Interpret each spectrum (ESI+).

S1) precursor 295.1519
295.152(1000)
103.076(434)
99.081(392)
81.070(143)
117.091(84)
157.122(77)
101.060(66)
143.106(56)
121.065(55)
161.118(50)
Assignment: Ion formula C14H24NaO5+; adduct and structure open. This ion alone may not settle the call. (p = 0.97). RT = 4.9 min.
Peaks:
  m/z 295.152 C14H24NaO5+ precursor
  m/z 161.118 C8H17O3+ (C6H7NaO2 lost)
  m/z 157.122 C9H17O2+ (C5H7NaO3 lost)
  m/z 143.106 C8H15O2+ (C6H9NaO3 lost)
  m/z 121.065 C8H9O+ (C6H15NaO4 lost)
  m/z 117.091 C6H13O2+ (C8H11NaO3 lost)
  m/z 103.076 C5H11O2+ (C9H13NaO3 lost)
  m/z 101.060 C5H9O2+ (C9H15NaO3 lost)
  m/z 99.081 C6H11O+ (C8H13NaO4 lost)
  m/z 81.070 C6H9+

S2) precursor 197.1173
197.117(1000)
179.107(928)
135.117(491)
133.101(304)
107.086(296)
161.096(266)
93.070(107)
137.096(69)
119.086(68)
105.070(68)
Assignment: [M+H]+, C11H16O3, CC1(C)CC(O)CC2(C)OC(=O)C=C12, Loliolide [level 2]. RT = 4.9 min.
Peaks:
  m/z 197.117 C11H17O3+ precursor
  m/z 179.107 C11H15O2+ (H2O lost)
  m/z 161.096 C11H13O+ (2 H2O lost)
  m/z 137.096 C9H13O+ (C2H4O2 lost)
  m/z 135.117 C10H15+ (CH2O3 lost)
  m/z 133.101 C10H13+ (CH2O2 + H2O lost)
  m/z 119.086 C9H11+ (C2H6O3 lost)
  m/z 107.086 C8H11+ (C3H6O3 lost)
  m/z 105.070 C8H9+ (C3H8O3 lost)
  m/z 93.070 C7H9+ (C4H8O3 lost)

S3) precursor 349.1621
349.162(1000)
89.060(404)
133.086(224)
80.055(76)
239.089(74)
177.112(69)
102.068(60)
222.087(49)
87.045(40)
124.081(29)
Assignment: Ion formula C17H26NaO6+; adduct and structure open. (p = 0.90). RT = 4.9 min.
Peaks:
  m/z 349.162 C17H26NaO6+ precursor
  m/z 177.112 C8H17O4+ (C9H9NaO2 lost)
  m/z 133.086 C6H13O3+
  m/z 89.060 C4H9O2+
  m/z 87.045 C4H7O2+

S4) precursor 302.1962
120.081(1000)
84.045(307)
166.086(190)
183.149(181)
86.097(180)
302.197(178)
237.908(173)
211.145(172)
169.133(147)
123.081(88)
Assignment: Ion formula C15H28NO5+; adduct and structure open. (p = 0.94). RT = 5.1 min.
Peaks:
  m/z 302.197 C15H28NO5+ precursor
  m/z 166.086 C9H12NO2+ (C6H16O3 lost)
  m/z 123.081 C8H11O+ (C7H17NO4 lost)
  m/z 120.081 C8H10N+ (C7H18O5 lost)
  m/z 86.097 C5H12N+
  m/z 84.045 C4H6NO+

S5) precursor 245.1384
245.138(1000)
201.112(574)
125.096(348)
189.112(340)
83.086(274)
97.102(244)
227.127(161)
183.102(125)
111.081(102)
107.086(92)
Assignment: Ion formula C12H21O5+; adduct and structure open. (p = 0.99). RT = 5.0 min.
Peaks:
  m/z 245.138 C12H21O5+ precursor
  m/z 201.112 C10H17O4+ (C2H4O lost)
  m/z 189.112 C9H17O4+ (C3H4O lost)
  m/z 183.102 C10H15O3+ (C2H6O2 lost)
  m/z 125.096 C8H13O+ (C4H8O4 lost)
  m/z 111.081 C7H11O+ (C5H10O4 lost)
  m/z 107.086 C8H11+ (C4H10O5 lost)
  m/z 97.102 C7H13+ (C5H8O5 lost)
  m/z 83.086 C6H11+ (C6H10O5 lost)

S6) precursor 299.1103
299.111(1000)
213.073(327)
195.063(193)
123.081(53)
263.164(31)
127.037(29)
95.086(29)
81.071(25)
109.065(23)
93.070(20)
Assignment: Likely formula C12H20O7 ([M+Na]+, ion C12H20NaO7+). (p = 0.95). RT = 5.0 min.
Possible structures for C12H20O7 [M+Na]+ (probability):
  0.49 3R-[3R-(3R-Hydroxybutyryloxy)-butyryloxy)buteric acid, CC(O)CC(=O)OC(C)CC(=O)OC(C)CC(=O)O
  0.51 something else
Peaks:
  m/z 299.111 C12H20NaO7+ precursor
  m/z 213.073 C8H14NaO5+ (C4H6O2 lost)
  m/z 195.063 C8H12NaO4+ (C4H8O3 lost)
  m/z 127.037 C4H8NaO3+ (C8H12O4 lost)
  m/z 123.081 C8H11O+ (C4H9NaO6 lost)
  m/z 109.065 C7H9O+ (C5H11NaO6 lost)
  m/z 95.086 C7H11+
  m/z 93.070 C7H9+
  m/z 81.071 C6H9+

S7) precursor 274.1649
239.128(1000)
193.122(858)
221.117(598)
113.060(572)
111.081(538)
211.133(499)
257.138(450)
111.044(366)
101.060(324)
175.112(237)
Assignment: Ion formula C13H24NO5+; adduct and structure open. (p = 1.00). RT = 5.1 min.
Peaks:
  m/z 239.128 C13H19O4+ (H2O + NH3 lost)
  m/z 221.117 C13H17O3+ (2 H2O + NH3 lost)
  m/z 211.133 C12H19O3+ (CH5NO2 lost)
  m/z 193.122 C12H17O2+ (CH7NO3 lost)
  m/z 175.112 C12H15O+ (CH9NO4 lost)
  m/z 113.060 C6H9O2+ (C7H15NO3 lost)
  m/z 111.081 C7H11O+ (C6H13NO4 lost)
  m/z 111.044 C6H7O2+ (C7H17NO3 lost)
  m/z 101.060 C5H9O2+ (C8H15NO3 lost)

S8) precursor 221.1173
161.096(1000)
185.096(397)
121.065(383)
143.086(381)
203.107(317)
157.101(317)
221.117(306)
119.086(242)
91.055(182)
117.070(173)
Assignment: Ion formula C13H17O3+; adduct and structure open. (p = 1.00) Possibly an in-source product of S7. RT = 5.1 min.
Peaks:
  m/z 221.117 C13H17O3+ precursor
  m/z 203.107 C13H15O2+ (H2O lost)
  m/z 185.096 C13H13O+ (2 H2O lost)
  m/z 161.096 C11H13O+ (C2H4O2 lost)
  m/z 157.101 C12H13+ (CH2O2 + H2O lost)
  m/z 143.086 C11H11+ (C2H6O3 lost)
  m/z 121.065 C8H9O+ (C5H8O2 lost)
  m/z 119.086 C9H11+ (C4H6O3 lost)
  m/z 117.070 C9H9+ (C4H8O3 lost)
  m/z 91.055 C7H7+ (C6H10O3 lost)

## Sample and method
Organism: Pseudo-nitzschia antarctica
MS platform: Q Exactive
Extract: 20% methanol
Material: cell extract
Method: Q Exactive, positive mode, top5 DDA
Title: Pseudonitzschia Cell Extracts 191228
